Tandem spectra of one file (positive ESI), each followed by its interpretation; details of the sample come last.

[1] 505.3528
large [> 40 %]: 95.0493 [C6H7O+], 99.0805 [C6H11O+], 107.0856 [C8H11+], 121.1013 [C9H13+], 193.1225 [C12H17O2+]
medium [10–40 %]: 81.0701 [C6H9+], 93.0700 [C7H9+], 95.0857 [C7H11+], 109.0650 [C7H9O+], 109.1013 [C8H13+], 123.1171 [C9H15+], 137.0598 [C8H9O2+], 137.1326 [C10H17+], 147.1169 [C11H15+], 149.1326 [C11H17+], 159.1171 [C12H15+], 167.1068 [C10H15O2+], 175.1119 [C12H15O+]
Assignment: The ion is C30H49O6+. (p = 1.00). Eluted at 10.7 min.

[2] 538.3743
large [> 40 %]: 538.3751 [precursor]
medium [10–40 %]: 81.0701 [C6H9+], 95.0856 [C7H11+], 109.1015 [C8H13+], 121.1010 [C9H13+], 502.3503, 520.3644 [C30H50NO6+]
small [≤ 10 %]: 107.0858 [C8H11+], 119.0858 [C9H11+], 123.0808 [C8H11O+], 133.1012 [C10H13+], 135.1169 [C10H15+], 145.1017 [C11H13+], 157.1012 [C12H13+], 159.1164 [C12H15+], 161.1330 [C12H17+], 163.1122 [C11H15O+], 227.1422 [C16H19O+]
Assignment: Likely formula C30H51NO7 ([M+H]+, ion C30H52NO7+). (p = 0.83). Eluted at 10.8 min.

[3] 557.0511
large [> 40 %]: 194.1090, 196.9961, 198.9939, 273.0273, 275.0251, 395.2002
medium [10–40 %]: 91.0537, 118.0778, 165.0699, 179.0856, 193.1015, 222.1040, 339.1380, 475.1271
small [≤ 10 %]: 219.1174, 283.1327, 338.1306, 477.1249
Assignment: Unknown. Eluted at 11.3 min.

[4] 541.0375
large [> 40 %]: 405.0488 [C23H18BrO2+], 461.1113 [C27H26BrO2+]
medium [10–40 %]: 244.9967 [C13H10Br+], 307.1474, 322.1713, 433.1162 [C26H26BrO+], 541.0372 [precursor]
small [≤ 10 %]: 93.0704 [C7H9+], 107.0852 [C8H11+], 109.0650 [C7H9O+], 133.1015 [C10H13+], 237.0908 [C16H13O2+], 294.1053, 345.0260 [C21H14Br+], 359.7611, 380.6895, 381.1846, 401.0885 [C25H22Br+]
Assignment: Likely formula C27H26Br2O2 ([M+H]+, ion C27H27Br2O2+). (p = 0.93). Eluted at 11.0 min.

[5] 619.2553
large [> 40 %]: 619.2550 [precursor]
medium [10–40 %]: 531.2377 [C33H31N4O3+], 559.2347 [C34H31N4O4+]
small [≤ 10 %]: 75.0780, 79.0732, 91.9138, 121.8375, 150.0373, 402.3365, 417.2032, 445.2019, 458.1914, 472.1860 [C27H26N3O5+], 473.1982 [C30H25N4O2+], 525.5013, 545.2166 [C33H29N4O4+], 586.5759, 591.2582 [C35H35N4O5+]
Assignment: Likely formula C36H34N4O6 ([M+H]+, ion C36H35N4O6+). Likely class: Tetrapyrroles and derivatives. (p = 0.95). Eluted at 11.4 min.

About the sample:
Source given for the study: environmental samples
Acquired on: Q Exactive
Preparation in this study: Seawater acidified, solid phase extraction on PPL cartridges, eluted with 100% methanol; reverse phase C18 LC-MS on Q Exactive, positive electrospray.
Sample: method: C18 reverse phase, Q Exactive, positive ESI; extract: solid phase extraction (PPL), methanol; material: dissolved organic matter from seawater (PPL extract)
Data set: Lab ETNP 2017 and 2018
